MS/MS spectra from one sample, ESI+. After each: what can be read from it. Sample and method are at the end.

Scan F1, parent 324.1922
{"peakList": [[114.0659, 999, "C4H8N3O+"], [115.0681, 54], [131.0851, 20], [147.1164, 37], [157.1014, 36], [175.1105, 37], [193.1225, 120, "C12H17O2+"], [211.1331, 115, "C12H19O3+"], [306.1802, 20], [324.1918, 173, "C16H26N3O4+ precursor"]]}
What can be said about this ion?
Tentative composition C16H26N3O4+. This ion alone may not settle the call. RT 222 s.

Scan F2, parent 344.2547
{"peakList": [[69.0705, 39], [70.0650, 94, "C4H8N+"], [72.0816, 235, "C4H10N+"], [84.0811, 46, "C5H10N+"], [86.0967, 999, "C5H12N+"], [110.0714, 44, "C5H8N3+"], [114.0664, 587, "C4H8N3O+"], [118.0875, 38], [132.1006, 131], [157.1048, 44], [167.0842, 50], [181.0526, 68], [183.1491, 80, "C10H19N2O+"], [185.1647, 803, "C10H21N2O+"], [186.1658, 70], [197.1295, 69], [198.1303, 39], [213.1602, 62, "C11H21N2O2+"], [229.1216, 40], [229.1548, 375, "C11H21N2O3+"], [230.1583, 46], [235.1475, 43], [245.1856, 183, "C12H25N2O3+ (loss of C5H9NO)"], [278.1861, 77, "C15H24N3O2+ (loss of C2H10O2)"], [288.1656, 42], [306.1777, 93], [324.1885, 191], [342.2045, 161]]}
What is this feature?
C17H34N3O4+; most likely C17H33N3O4 as [M+H]+. No structure assigned. RT 216 s.

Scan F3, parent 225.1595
{"peakList": [[85.0832, 28], [95.0601, 102, "C5H7N2+"], [96.0678, 254], [97.0684, 27], [109.0765, 116, "C6H9N2+"], [110.0718, 79], [120.0811, 47, "C8H10N+"], [123.0920, 188, "C7H11N2+"], [130.0659, 53, "C9H8N+ (loss of C3H13NO2)"], [137.0463, 27], [137.1063, 30, "C8H13N2+ (loss of C4H8O2)"], [151.1242, 64], [153.1037, 30], [153.1387, 410, "C9H17N2+ (loss of C3H4O2)"], [154.0636, 40], [154.1398, 33], [155.0807, 38, "C7H11N2O2+ (loss of C5H10)"], [165.1362, 48], [179.1540, 234, "C11H19N2+ (loss of CH2O2)"], [180.1564, 26], [188.0667, 31], [207.1500, 541, "C12H19N2O+ (loss of H2O)"], [208.1516, 96], [209.1613, 43], [225.1598, 999, "C12H21N2O2+ precursor"]]}
Annotation?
C12H21N2O2+; most likely C12H20N2O2 as [M+H]+. No structure assigned. Likely class: Fatty Acyls. RT 193 s.
Chance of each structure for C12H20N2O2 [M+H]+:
  8-(1-methylimidazol-2-yl)octanoic acid, Cn1ccnc1CCCCCCCC(=O)O (0.50)
  not listed (0.50)

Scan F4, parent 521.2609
{"peakList": [[70.0663, 135], [86.0968, 100, "C5H12N+"], [98.0592, 22], [119.0490, 32], [126.0532, 36], [129.1015, 22], [136.0750, 543, "C8H10NO+"], [137.0783, 59], [147.0412, 32], [148.0600, 84, "C5H10NO4+"], [183.1489, 999, "C10H19N2O+"], [184.1512, 101], [195.1111, 24], [211.1444, 463, "C11H19N2O2+"], [212.1483, 62], [213.1221, 59], [233.1278, 386, "C13H17N2O2+"], [234.1297, 56], [245.1137, 21], [261.1256, 502, "C17H15N3+•"], [262.1326, 66], [310.1763, 81, "C15H24N3O4+"], [358.1976, 635, "C16H28N3O6+"], [359.2007, 152], [360.1973, 34], [374.2072, 69, "C20H28N3O4+"], [407.2299, 45], [521.2596, 422, "C25H37N4O8+ precursor"]]}
What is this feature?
C25H37N4O8+; most likely C25H36N4O8 as [M+H]+. No structure assigned. RT 192 s.
Chance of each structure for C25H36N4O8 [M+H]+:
  CC(C)CC(NC(=O)C1CCCN1C(=O)C(N)Cc1ccc(O)cc1)C(=O)NC(CCC(=O)O)C(=O)O (in silico) (0.11)
  CCC(C)C(NC(=O)C1CCCN1C(=O)C(N)Cc1ccc(O)cc1)C(=O)NC(CCC(=O)O)C(=O)O (in silico) (0.08)
  not listed (0.81)

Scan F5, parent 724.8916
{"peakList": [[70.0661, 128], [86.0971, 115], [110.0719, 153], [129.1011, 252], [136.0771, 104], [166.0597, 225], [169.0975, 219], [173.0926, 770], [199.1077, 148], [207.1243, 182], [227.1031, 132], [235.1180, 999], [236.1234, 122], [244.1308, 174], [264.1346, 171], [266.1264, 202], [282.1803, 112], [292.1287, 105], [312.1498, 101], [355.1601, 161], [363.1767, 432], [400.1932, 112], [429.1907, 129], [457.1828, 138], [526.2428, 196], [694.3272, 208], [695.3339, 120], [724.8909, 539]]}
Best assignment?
No annotation. RT 253 s.

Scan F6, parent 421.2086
{"peakList": [[70.0654, 141, "C4H8N+"], [110.0701, 65], [114.0551, 38], [116.0701, 122, "C5H10NO2+"], [120.0806, 486, "C8H10N+"], [121.0844, 40], [129.1017, 89, "C6H13N2O+"], [130.0647, 31], [132.0824, 37], [144.0773, 39], [162.0928, 30], [177.1027, 293, "C10H13N2O+"], [178.1066, 30], [198.0912, 135, "C13H12NO+"], [199.1086, 48], [217.1186, 999, "C9H17N2O4+"], [218.1220, 86], [228.1014, 43, "C14H14NO2+"], [242.1023, 34], [246.1155, 89], [247.1199, 30], [263.1380, 66, "C14H19N2O3+"], [264.1233, 608, "C14H18NO4+"], [282.1349, 38], [341.1504, 328, "C19H21N2O4+ (loss of CH8N2O2)"], [371.1577, 45], [389.1719, 219], [407.1811, 76]]}
Best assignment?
C20H29N4O6+; most likely C20H28N4O6 as [M+H]+. No structure assigned. RT 188 s.
Chance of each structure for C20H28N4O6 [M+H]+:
  CC(O)C(NC(=O)C1CCCN1C(=O)C(Cc1ccccc1)NC(=O)CN)C(=O)O (in silico) (0.13)
  CC(O)C(NC(=O)C(Cc1ccccc1)NC(=O)CN)C(=O)N1CCCC1C(=O)O (in silico) (0.04)
  not listed (0.83)

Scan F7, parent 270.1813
{"peakList": [[95.0845, 27], [114.0662, 290, "C4H8N3O+"], [122.0717, 85, "C6H8N3+"], [139.1124, 26], [140.0819, 235, "C6H10N3O+"], [150.0661, 45], [150.1277, 36], [151.1194, 31], [152.0762, 26], [153.1395, 57, "C9H17N2+"], [154.1227, 29], [163.1230, 131, "C10H15N2+"], [168.0768, 373, "C7H10N3O2+"], [169.0775, 34], [181.1340, 172, "C10H17N2O+ (loss of C3H7NO2)"], [196.1803, 57, "C11H22N3+ (loss of C2H2O3)"], [206.1652, 920, "C12H20N3+ (loss of CH2O2 + H2O)"], [207.1690, 102], [208.1454, 66], [224.1755, 344, "C12H22N3O+ (loss of CH2O2)"], [225.1776, 30], [226.1507, 54], [234.1607, 311, "C13H20N3O+ (loss of 2 H2O)"], [235.1641, 39], [251.1773, 56], [252.1708, 999, "C13H22N3O2+ (loss of H2O)"], [253.1749, 107], [270.1809, 350, "C13H24N3O3+ precursor"]]}
Which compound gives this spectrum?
C13H24N3O3+; most likely C13H23N3O3 as [M+H]+. No structure assigned. RT 189 s.

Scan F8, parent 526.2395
{"peakList": [[120.0810, 75, "C8H10N+"], [183.1483, 182, "C10H19N2O+"], [198.0924, 205], [210.0907, 78, "C14H12NO+"], [211.1432, 137, "C11H19N2O2+"], [217.1176, 417, "C9H17N2O4+"], [228.1007, 125], [245.1217, 97], [246.1125, 221, "C14H16NO3+"], [261.1478, 95, "C16H21O3+"], [264.1233, 999, "C14H18NO4+"], [265.1273, 117], [282.1342, 126, "C14H20NO5+"], [295.1429, 226], [325.1536, 73], [342.1650, 74, "C15H24N3O6+"], [343.1629, 364, "C16H25NO7+•"], [344.1650, 86], [358.1965, 204, "C16H28N3O6+"], [361.1725, 65], [364.1876, 89], [442.1985, 635, "C23H28N3O6+ (loss of CH8O4)"], [443.1998, 230], [472.2096, 195], [490.2174, 727, "C24H32N3O8+ (loss of 2 H2O)"], [491.2203, 231], [492.2244, 72], [508.2249, 158]]}
What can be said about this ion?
C24H36N3O10+; most likely C24H35N3O10 as [M+H]+. No structure assigned. Likely class: Carboxylic acids and derivatives. RT 173 s.
Chance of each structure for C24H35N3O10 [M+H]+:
  CC(O)C(NC(=O)C1CCCN1C(=O)C(Cc1ccccc1)NCC(=O)C(O)C(O)C(O)CO)C(=O)O (in silico) (0.16)
  not listed (0.84)

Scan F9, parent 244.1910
{"peakList": [[86.0958, 37], [95.0850, 42, "C7H11+"], [114.1280, 45, "C7H16N+"], [120.0798, 20], [124.1116, 52, "C8H14N+"], [128.1429, 46, "C8H18N+"], [138.1282, 41, "C9H16N+"], [142.1228, 302, "C8H16NO+"], [143.1252, 25], [156.1382, 210, "C9H18NO+ (loss of C4H8O2)"], [157.1423, 25], [170.1905, 39], [180.1752, 63, "C12H22N+ (loss of CH2O2 + H2O)"], [198.1853, 999, "C12H24NO+ (loss of CH2O2)"], [199.1886, 113]]}
Best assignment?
C13H26NO3+; most likely C13H25NO3 as [M+H]+. No structure assigned. Likely class: Carboxylic acids and derivatives. RT 244 s.

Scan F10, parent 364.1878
{"peakList": [[70.0666, 143], [84.0825, 22], [98.0595, 20], [103.0540, 27], [110.0712, 54, "C5H8N3+"], [118.0659, 22], [120.0807, 659, "C8H10N+"], [129.1016, 24], [130.0489, 23], [131.0482, 24], [199.1073, 66, "C9H15N2O3+"], [217.1185, 999, "C9H17N2O4+"], [218.1229, 115], [219.1196, 22], [229.1550, 21], [245.1311, 50]]}
Identity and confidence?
C18H26N3O5+; most likely C18H25N3O5 as [M+H]+. No structure assigned. RT 172 s.
Chance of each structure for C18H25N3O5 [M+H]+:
  Phe-Pro-Thr, CC(O)C(NC(=O)C1CCCN1C(=O)C(N)Cc1ccccc1)C(=O)O (0.49)
  Phe-Thr-Pro, CC(O)C(NC(=O)C(N)Cc1ccccc1)C(=O)N1CCCC1C(=O)O (0.03)
  not listed (0.48)

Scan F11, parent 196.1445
{"peakList": [[70.0655, 35], [96.0560, 41, "C4H6N3+"], [111.0789, 36], [124.0503, 751, "C5H6N3O+ (loss of C5H12)"], [125.0529, 42], [126.0652, 298, "C5H8N3O+ (loss of C5H10)"], [126.1278, 116, "C8H16N+ (loss of C2H2N2O)"], [138.0659, 89, "C6H8N3O+ (loss of C4H10)"], [139.0737, 999, "C6H9N3O+•"], [140.0764, 52], [153.0897, 24], [168.1489, 69, "C9H18N3+ (loss of CO)"], [196.1446, 392, "C10H18N3O+ precursor"]]}
Annotation?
C10H18N3O+; most likely C10H17N3O as [M+H]+. No structure assigned. RT 246 s.
Chance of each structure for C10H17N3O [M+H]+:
  CCCCCC=C1C(=O)NC(=N)N1C (in silico) (0.15)
  4-[[methyl(pentyl)amino]methylidene]-1H-imidazol-5-one, CCCCCN(C)C=C1N=CNC1=O (0.06)
  2-amino-4-methyl-5-(3-methylbutyl)-1H-pyrimidin-6-one, Cc1nc(N)[nH]c(=O)c1CCC(C)C (0.04)
  not listed (0.75)

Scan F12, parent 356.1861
{"peakList": [[72.0810, 50, "C4H10N+"], [110.0708, 52], [120.0798, 43, "C8H10N+"], [129.1046, 35], [188.0354, 37], [225.0925, 38], [226.0993, 74, "C15H14O2+•"], [227.1026, 35], [242.0936, 60, "C15H14O3+•"], [248.0822, 46], [252.1126, 32], [254.0921, 52], [255.1006, 46, "C16H15O3+"], [257.1192, 136, "C19H15N+•"], [264.0799, 32], [265.0845, 82], [266.0930, 35, "C17H14O3+•"], [269.0851, 36], [279.1009, 63, "C18H15O3+ (loss of C3H11NO)"], [280.1100, 240, "C18H16O3+•"], [281.0828, 43], [281.1144, 39], [283.0960, 53, "C17H15O4+ (loss of C4H11N)"], [284.1064, 110], [285.1116, 155, "C17H17O4+ (loss of C4H9N)"], [296.1040, 150, "C18H16O4+•"], [311.1276, 148, "C19H19O4+ (loss of C2H7N)"], [356.1854, 999, "C21H26NO4+ precursor"]]}
Best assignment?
Composition C21H26NO4+; not identified further. RT 202 s.

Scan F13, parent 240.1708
{"peakList": [[71.0491, 39], [81.0448, 36], [95.0863, 31], [98.0963, 36], [114.0663, 199, "C4H8N3O+"], [127.1120, 34], [137.1077, 656, "C8H13N2+"], [138.1077, 31], [151.1233, 80, "C9H15N2+ (loss of C3H7NO2)"], [180.1492, 265, "C10H18N3+ (loss of C2H4O2)"], [182.1294, 26], [194.1651, 27], [208.1445, 999, "C11H18N3O+ (loss of CH4O)"], [209.1480, 95], [222.1612, 110], [240.1703, 74, "C12H22N3O2+ precursor"]]}
Best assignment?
C12H22N3O2+; most likely C12H21N3O2 as [M+H]+. No structure assigned. RT 231 s.

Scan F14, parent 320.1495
{"peakList": [[84.0814, 80, "C5H10N+"], [85.0284, 106, "C4H5O2+"], [86.0967, 726, "C5H12N+"], [93.0338, 161, "C6H5O+"], [112.0751, 170, "C6H10NO+"], [123.0441, 211, "C7H7O2+"], [124.1124, 182, "C8H14N+"], [131.0487, 579, "C9H7O+"], [135.0440, 477, "C8H7O2+"], [138.0909, 420, "C8H12NO+"], [139.0968, 93], [149.0235, 339, "C8H5O3+"], [151.0388, 999, "C8H7O3+"], [152.0420, 81], [152.1068, 340, "C9H14NO+"], [159.0440, 471, "C10H7O2+"], [161.0594, 367, "C10H9O2+"], [170.1175, 739, "C9H16NO2+"], [175.0393, 141, "C10H7O3+"], [187.0389, 544, "C11H7O3+"], [188.0462, 437, "C11H8O3+•"], [189.0542, 623, "C11H9O3+"], [217.0493, 706, "C12H9O4+"], [218.0528, 71], [273.1362, 173, "C16H19NO3+•"], [274.1432, 295, "C16H20NO3+ (loss of CH2O2)"], [302.1389, 488, "C17H20NO4+ (loss of H2O)"], [303.1422, 92]]}
Annotation?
Composition C17H22NO5+; not identified further. RT 257 s.

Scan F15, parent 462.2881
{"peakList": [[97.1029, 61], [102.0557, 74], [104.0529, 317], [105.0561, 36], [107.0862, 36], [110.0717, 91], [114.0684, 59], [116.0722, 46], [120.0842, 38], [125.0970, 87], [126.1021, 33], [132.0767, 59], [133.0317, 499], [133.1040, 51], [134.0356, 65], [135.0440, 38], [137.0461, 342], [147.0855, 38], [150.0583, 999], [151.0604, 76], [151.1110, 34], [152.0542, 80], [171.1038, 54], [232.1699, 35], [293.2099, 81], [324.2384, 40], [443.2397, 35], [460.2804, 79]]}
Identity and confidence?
Unknown. RT 261 s.

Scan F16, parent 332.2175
{"peakList": [[84.0796, 59], [86.0978, 334], [105.0332, 101, "C7H5O+"], [110.0731, 91], [112.0871, 31], [114.0652, 36], [116.0718, 72], [120.0803, 46, "C8H10N+"], [121.0633, 36], [128.1076, 126, "C7H14NO+"], [129.1014, 110, "C6H13N2O+"], [137.0475, 29], [137.0597, 48, "C8H9O2+"], [149.0605, 290, "C9H9O2+"], [152.0698, 32], [159.0917, 41, "C10H11N2+"], [166.0878, 29], [173.1285, 999, "C8H17N2O2+"], [174.1304, 100], [190.1208, 42], [192.1013, 62], [211.1573, 60], [226.1461, 27], [228.1831, 103], [235.0820, 39], [256.1095, 39], [256.1762, 34], [327.2495, 62]]}
Identity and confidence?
C15H30N3O5+; most likely C15H29N3O5 as [M+H]+. No structure assigned. RT 206 s.
Chance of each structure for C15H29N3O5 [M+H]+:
  Ser-Leu-Leu, CC(C)CC(NC(=O)C(CC(C)C)NC(=O)C(N)CO)C(=O)O (0.15)
  Ser-Ile-Leu, CCC(C)C(NC(=O)C(N)CO)C(=O)NC(CC(C)C)C(=O)O (0.05)
  Ser-Leu-Ile, CCC(C)C(NC(=O)C(CC(C)C)NC(=O)C(N)CO)C(=O)O (0.04)
  Ser-Ile-Ile, CCC(C)C(NC(=O)C(NC(=O)C(N)CO)C(C)CC)C(=O)O (0.04)
  not listed (0.72)

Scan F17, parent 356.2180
{"peakList": [[114.0662, 445, "C4H8N3O+"], [122.0709, 82, "C6H8N3+"], [147.1171, 134, "C11H15+"], [150.0656, 67, "C7H8N3O+"], [151.0718, 41, "C4H11N2O4+"], [157.1010, 64, "C12H13+"], [165.1276, 44, "C11H17O+"], [168.0762, 70, "C7H10N3O2+"], [182.0905, 49], [193.1220, 184, "C12H17O2+"], [211.1319, 87, "C12H19O3+"], [235.1455, 73], [248.1756, 130, "C14H22N3O+"], [260.1775, 87], [278.1863, 999, "C15H24N3O2+ (loss of C2H6O3)"], [279.1906, 175], [280.1657, 131, "C14H22N3O3+ (loss of C3H8O2)"], [288.1710, 155, "C16H22N3O2+ (loss of CH8O3)"], [294.1801, 43, "C15H24N3O3+ (loss of C2H6O2)"], [304.1638, 56], [306.1814, 681, "C16H24N3O3+ (loss of CH6O2)"], [307.1845, 85], [322.1764, 125, "C16H24N3O4+ (loss of CH6O)"], [324.1916, 519, "C16H26N3O4+ (loss of CH4O)"], [325.1948, 93], [338.2063, 189, "C17H28N3O4+ (loss of H2O)"], [339.2149, 54], [356.2184, 877, "C17H30N3O5+ precursor"]]}
Identity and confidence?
C17H30N3O5+; most likely C17H29N3O5 as [M+H]+. No structure assigned. RT 235 s.

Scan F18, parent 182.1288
{"peakList": [[96.0554, 23], [112.1111, 25], [124.0505, 902, "C5H6N3O+ (loss of C4H10)"], [125.0525, 66], [126.0659, 163, "C5H8N3O+ (loss of C4H8)"], [138.0651, 58], [139.0739, 999, "C6H9N3O+•"], [140.0800, 132], [182.1291, 217, "C9H16N3O+ precursor"]]}
Which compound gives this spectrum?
C9H16N3O+; most likely C9H15N3O as [M+H]+. No structure assigned. RT 195 s.

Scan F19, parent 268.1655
{"peakList": [[93.0693, 27], [114.0661, 779, "C4H8N3O+"], [115.0694, 33], [122.0709, 36], [124.0502, 167, "C5H6N3O+"], [126.0656, 245, "C5H8N3O+"], [138.0665, 210, "C6H8N3O+"], [138.1279, 38], [139.0739, 502, "C6H9N3O+•"], [139.1123, 75, "C9H15O+"], [140.0461, 27], [140.0795, 74], [149.0958, 35], [150.0659, 27], [152.0806, 50], [152.1441, 224, "C10H18N+"], [165.0900, 28], [177.0910, 48, "C11H13O2+ (loss of C2H9N3O)"], [180.1380, 112, "C11H18NO+ (loss of C2H4N2O2)"], [194.1635, 33], [206.1656, 65, "C12H20N3+ (loss of CH2O3)"], [208.1328, 57, "C12H18NO2+ (loss of CH4N2O)"], [222.1602, 427, "C12H20N3O+ (loss of CH2O2)"], [223.1628, 45], [234.1589, 31], [250.1550, 999, "C13H20N3O2+ (loss of H2O)"], [251.1585, 134], [252.1702, 98]]}
What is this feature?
C13H22N3O3+; most likely C13H21N3O3 as [M+H]+. No structure assigned. Likely class: Carboxylic acids and derivatives. RT 233 s.

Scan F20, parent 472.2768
{"peakList": [[70.0658, 104, "C4H8N+"], [72.0826, 21], [86.0966, 158, "C5H12N+"], [139.0859, 25], [157.0970, 485, "C7H13N2O2+"], [158.1007, 43], [167.0811, 558, "C8H11N2O2+"], [168.0862, 63], [173.1286, 195, "C8H17N2O2+"], [174.1317, 35], [175.1079, 160, "C7H15N2O3+"], [185.0923, 999, "C8H13N2O3+"], [185.1643, 124, "C10H21N2O+"], [186.0948, 102], [201.1232, 132, "C9H17N2O3+"], [213.1592, 98, "C11H21N2O2+"], [252.1719, 62], [270.1809, 56, "C13H24N3O3+"], [280.1654, 326, "C14H22N3O3+"], [281.1689, 54], [288.1929, 44], [298.1759, 376, "C14H24N3O4+"], [299.1784, 72], [300.1872, 33], [369.2503, 78, "C18H33N4O4+"], [370.2497, 21], [397.2445, 90, "C19H33N4O5+ (loss of C2H5NO2)"], [472.2774, 122, "C21H38N5O7+ precursor"]]}
What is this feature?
C21H38N5O7+; most likely C21H37N5O7 as [M+H]+. No structure assigned. RT 177 s.

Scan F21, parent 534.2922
{"peakList": [[70.0657, 147, "C4H8N+"], [115.0856, 72, "C5H11N2O+"], [120.0799, 22], [136.0752, 434, "C8H10NO+"], [137.0788, 52], [141.1021, 37], [143.0804, 51], [169.0962, 48, "C8H13N2O2+"], [233.1280, 999, "C13H17N2O2+"], [234.1309, 168], [240.1338, 66, "C11H18N3O3+"], [261.1230, 444, "C14H17N2O3+"], [262.1252, 73], [279.1349, 25], [295.1649, 469, "C15H23N2O4+"], [296.1691, 75], [375.2033, 22], [392.2180, 541, "C20H30N3O5+"], [393.2214, 152], [394.2245, 21], [463.2550, 26]]}
What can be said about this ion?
C26H40N5O7+; most likely C26H39N5O7 as [M+H]+. No structure assigned. Likely class: Polypeptides. RT 218 s.
Chance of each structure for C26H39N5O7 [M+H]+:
  CC(C)CC(NC(=O)C(Cc1ccc(O)cc1)NC(=O)C1CCCN1C(=O)C(C)NC(=O)C(C)N)C(=O)O (in silico) (0.13)
  CCC(C)C(NC(=O)C(Cc1ccc(O)cc1)NC(=O)C1CCCN1C(=O)C(C)NC(=O)C(C)N)C(=O)O (in silico) (0.07)
  not listed (0.80)

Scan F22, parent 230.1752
{"peakList": [[81.0687, 26], [84.0827, 51], [86.0961, 22], [95.0873, 25], [100.1128, 35], [110.0973, 36], [114.1272, 40], [124.1115, 38], [128.1066, 116, "C7H14NO+"], [142.1214, 167], [156.1753, 44, "C10H22N+ (loss of C2H2O3)"], [164.1435, 49, "C11H18N+ (loss of CH6O3)"], [166.1589, 175, "C11H20N+ (loss of CH2O2 + H2O)"], [167.1646, 35], [184.1697, 999, "C11H22NO+ (loss of CH2O2)"], [185.1737, 104]]}
Identity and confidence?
C12H24NO3+; most likely C12H23NO3 as [M+H]+. No structure assigned. Likely class: Carboxylic acids and derivatives. RT 207 s.

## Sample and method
Source given for the study: food metagenome
MS platform: maXis
Preparation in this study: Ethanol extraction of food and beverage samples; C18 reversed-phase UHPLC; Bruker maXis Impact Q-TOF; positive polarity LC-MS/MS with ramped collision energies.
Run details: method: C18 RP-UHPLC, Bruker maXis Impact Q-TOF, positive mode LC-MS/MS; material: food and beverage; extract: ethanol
Dataset: Global Foodomics dataset 3500
Accession: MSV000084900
